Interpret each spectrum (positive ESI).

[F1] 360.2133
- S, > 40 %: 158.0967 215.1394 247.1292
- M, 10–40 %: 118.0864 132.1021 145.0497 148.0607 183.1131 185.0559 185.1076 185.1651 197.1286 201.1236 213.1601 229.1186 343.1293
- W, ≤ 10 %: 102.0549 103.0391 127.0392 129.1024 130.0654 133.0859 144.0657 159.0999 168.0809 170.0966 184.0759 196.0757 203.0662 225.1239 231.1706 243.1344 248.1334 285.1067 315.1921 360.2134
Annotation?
Peaks explained: 247.1292 C10H19N2O5+, 215.1394 C10H19N2O3+, 185.1651 C10H21N2O+, 158.0967 C11H12N+. Ion C16H30N3O6+, likely [M+H]+ of C16H29N3O6; structure open. Estimated probability 0.98. Elutes at 2.1 min.

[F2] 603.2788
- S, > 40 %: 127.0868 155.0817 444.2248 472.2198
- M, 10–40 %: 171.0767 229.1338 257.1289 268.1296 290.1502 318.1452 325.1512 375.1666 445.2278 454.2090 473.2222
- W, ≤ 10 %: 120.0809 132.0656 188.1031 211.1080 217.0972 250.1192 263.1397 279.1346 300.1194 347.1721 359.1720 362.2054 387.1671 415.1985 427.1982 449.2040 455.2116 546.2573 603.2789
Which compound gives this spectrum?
Ion C28H39N6O9+, likely [M+H]+ of C28H38N6O9; structure open. Estimated probability 0.99. Elutes at 2.3 min.
Ranked candidates for C28H38N6O9 [M+H]+: NCC(=O)N1CCCC1C(=O)N1CC(O)CC1C(=O)NCC(=O)NC(Cc1ccccc1)C(=O)N1CC(O)CC1C(=O)O (in silico), p=0.17; NCC(=O)N1CCCC1C(=O)NC(Cc1ccc(O)cc1)C(=O)NCC(=O)N1CCCC1C(=O)N1CC(O)CC1C(=O)O, p=0.03; other, p=0.80

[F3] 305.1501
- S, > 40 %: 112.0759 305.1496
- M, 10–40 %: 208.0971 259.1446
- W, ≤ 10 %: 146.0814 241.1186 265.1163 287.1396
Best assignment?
Ion C16H21N2O4+, likely [M+H]+ of C16H20N2O4; structure open. Likely class: Carboxylic acids and derivatives. Estimated probability 0.97. Elutes at 2.1 min.
Ranked candidates for C16H20N2O4 [M+H]+: CC(=O)N1CCCC1C(=O)NC(Cc1ccccc1)C(=O)O, p=0.23; CC(=O)NC(Cc1ccccc1)C(=O)N1CCCC1C(=O)O, p=0.04; other, p=0.73

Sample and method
Organism or sample type: Mitsuaria sp. BK037
Instrument: Q Exactive
Extract: methanol-water (1:1)
Strain: Mitsuaria sp. BK037
Material: culture supernatant
Medium: R2A
Method: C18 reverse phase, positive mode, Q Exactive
Study: Populus trees 153 microbial isolates
Keywords: Populus tree, Plant-microbiome
